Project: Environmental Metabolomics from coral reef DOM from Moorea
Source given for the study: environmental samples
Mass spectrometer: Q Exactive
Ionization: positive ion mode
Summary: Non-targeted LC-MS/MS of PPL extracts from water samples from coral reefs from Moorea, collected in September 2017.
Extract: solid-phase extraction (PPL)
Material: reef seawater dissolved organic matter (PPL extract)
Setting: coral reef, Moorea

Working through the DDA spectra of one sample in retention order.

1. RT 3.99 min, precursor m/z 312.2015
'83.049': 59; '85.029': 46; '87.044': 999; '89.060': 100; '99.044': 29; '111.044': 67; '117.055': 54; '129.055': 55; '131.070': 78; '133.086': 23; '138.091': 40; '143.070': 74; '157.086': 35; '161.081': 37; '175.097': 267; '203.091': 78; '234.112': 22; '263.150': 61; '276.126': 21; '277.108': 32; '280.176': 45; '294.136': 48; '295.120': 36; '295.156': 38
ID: Likely formula C13H26O7 ([M+NH4]+, ion C13H30NO7+). Confidence 0.91.
Fragment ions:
  m/z 83.049 C5H7O+
  m/z 85.029 C4H5O2+
  m/z 87.044 C4H7O2+
  m/z 89.060 C4H9O2+
  m/z 111.044 C6H7O2+
  m/z 117.055 C5H9O3+ (C8H21NO4 lost)
  m/z 129.055 C6H9O3+ (C7H21NO4 lost)
  m/z 131.070 C6H11O3+ (C7H19NO4 lost)
  m/z 143.070 C7H11O3+ (C6H19NO4 lost)
  m/z 263.150 C12H23O6+ (CH7NO lost)
  m/z 280.176 C12H26NO6+ (CH4O lost)

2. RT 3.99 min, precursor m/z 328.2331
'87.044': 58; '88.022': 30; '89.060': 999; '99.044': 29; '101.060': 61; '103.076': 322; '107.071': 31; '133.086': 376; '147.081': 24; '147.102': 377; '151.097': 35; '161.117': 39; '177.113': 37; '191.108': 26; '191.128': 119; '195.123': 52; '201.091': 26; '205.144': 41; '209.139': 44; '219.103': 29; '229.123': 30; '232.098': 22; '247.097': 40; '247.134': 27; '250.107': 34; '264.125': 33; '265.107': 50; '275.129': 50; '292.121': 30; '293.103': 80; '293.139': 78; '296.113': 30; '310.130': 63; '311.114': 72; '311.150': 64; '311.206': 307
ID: Likely formula C14H30O7 ([M+NH4]+, ion C14H34NO7+). Class: Organooxygen compounds. Confidence 0.98.
Fragment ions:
  m/z 87.044 C4H7O2+
  m/z 89.060 C4H9O2+
  m/z 101.060 C5H9O2+
  m/z 103.076 C5H11O2+
  m/z 133.086 C6H13O3+ (C8H21NO4 lost)
  m/z 147.102 C7H15O3+ (C7H19NO4 lost)
  m/z 195.123 C8H19O5+ (C6H15NO2 lost)
  m/z 209.139 C9H21O5+ (C5H13NO2 lost)
  m/z 311.206 C14H31O7+ (NH3 lost)
Possible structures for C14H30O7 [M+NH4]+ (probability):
  OCCCOCCOCCOCCOCCOCCCO (10%)
  OCCCOCCCOCCOCCOCCOCCO (in silico) (5%)
  CC(O)COC(C)COCCOCCOCCOCCO (in silico) (4%)
  other (81%)

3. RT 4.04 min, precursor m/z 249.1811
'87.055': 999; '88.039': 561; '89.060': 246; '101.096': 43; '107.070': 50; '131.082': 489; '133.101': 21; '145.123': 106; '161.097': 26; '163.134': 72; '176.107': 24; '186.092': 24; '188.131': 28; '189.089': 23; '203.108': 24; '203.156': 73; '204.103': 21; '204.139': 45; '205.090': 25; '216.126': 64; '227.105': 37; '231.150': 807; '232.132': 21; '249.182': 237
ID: Likely formula C11H24N2O4 ([M+H]+, ion C11H25N2O4+). Class: Carboxylic acids and derivatives. Confidence 0.99.
Fragment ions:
  m/z 87.055 C3H7N2O+ (C8H18O3 lost)
  m/z 88.039 C3H6NO2+ (C8H19NO2 lost)
  m/z 101.096 C6H13O+ (C5H12N2O3 lost)
  m/z 107.070 C4H11O3+ (C7H14N2O lost)
  m/z 131.082 C5H11N2O2+ (C6H14O2 lost)
  m/z 145.123 C8H17O2+ (C3H8N2O2 lost)
  m/z 163.134 C8H19O3+ (C3H6N2O lost)
  m/z 249.182 precursor

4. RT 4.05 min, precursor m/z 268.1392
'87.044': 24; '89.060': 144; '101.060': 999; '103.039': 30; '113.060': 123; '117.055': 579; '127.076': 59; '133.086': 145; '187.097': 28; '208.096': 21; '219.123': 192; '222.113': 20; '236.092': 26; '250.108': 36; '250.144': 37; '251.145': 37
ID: Likely formula C10H18O7 ([M+NH4]+, ion C10H22NO7+). Confidence 0.93.
Fragment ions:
  m/z 89.060 C4H9O2+ (C6H13NO5 lost)
  m/z 101.060 C5H9O2+ (C5H13NO5 lost)
  m/z 113.060 C6H9O2+ (C4H13NO5 lost)
  m/z 117.055 C5H9O3+ (C5H13NO4 lost)
  m/z 127.076 C7H11O2+ (C3H11NO5 lost)
  m/z 133.086 C6H13O3+ (C4H9NO4 lost)

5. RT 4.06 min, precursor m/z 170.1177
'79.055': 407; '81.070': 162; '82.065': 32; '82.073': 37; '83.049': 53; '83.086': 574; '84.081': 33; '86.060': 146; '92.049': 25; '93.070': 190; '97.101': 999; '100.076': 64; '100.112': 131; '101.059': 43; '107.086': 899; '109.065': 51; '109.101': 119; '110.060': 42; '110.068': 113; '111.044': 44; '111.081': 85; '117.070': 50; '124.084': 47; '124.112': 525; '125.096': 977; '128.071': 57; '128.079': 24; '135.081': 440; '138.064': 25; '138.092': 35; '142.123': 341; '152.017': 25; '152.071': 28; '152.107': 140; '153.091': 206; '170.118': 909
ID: Composition C9H16NO2+; not identified further. Confidence 1.00.
Fragment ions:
  m/z 79.055 C6H7+ (C3H9NO2 lost)
  m/z 81.070 C6H9+ (C3H7NO2 lost)
  m/z 83.049 C5H7O+ (C4H9NO lost)
  m/z 83.086 C6H11+ (C3H5NO2 lost)
  m/z 86.060 C4H8NO+ (C5H8O lost)
  m/z 93.070 C7H9+ (C2H7NO2 lost)
  m/z 97.101 C7H13+ (C2H3NO2 lost)
  m/z 100.076 C5H10NO+ (C4H6O lost)
  m/z 100.112 C6H14N+ (C3H2O2 lost)
  m/z 101.059 C5H9O2+ (C4H7N lost)
  m/z 107.086 C8H11+ (CH5NO2 lost)
  m/z 109.065 C7H9O+ (C2H7NO lost)
  m/z 109.101 C8H13+ (CH3NO2 lost)
  m/z 110.060 C6H8NO+ (C3H8O lost)
  m/z 111.044 C6H7O2+ (C3H9N lost)
  m/z 111.081 C7H11O+ (C2H5NO lost)
  m/z 117.070 C9H9+ (2 H2O + NH3 lost)
  m/z 124.112 C8H14N+ (CH2O2 lost)
  m/z 125.096 C8H13O+ (CH3NO lost)
  m/z 128.071 C6H10NO2+ (C3H6 lost)
  m/z 135.081 C9H11O+ (H2O + NH3 lost)
  m/z 142.123 C8H16NO+ (CO lost)
  m/z 152.107 C9H14NO+ (H2O lost)
  m/z 153.091 C9H13O2+ (NH3 lost)
  m/z 170.118 precursor
Possible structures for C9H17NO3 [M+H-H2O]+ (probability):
  9-amino-9-oxononanoic acid, NC(=O)CCCCCCCC(=O)O (10%)
  other (90%)
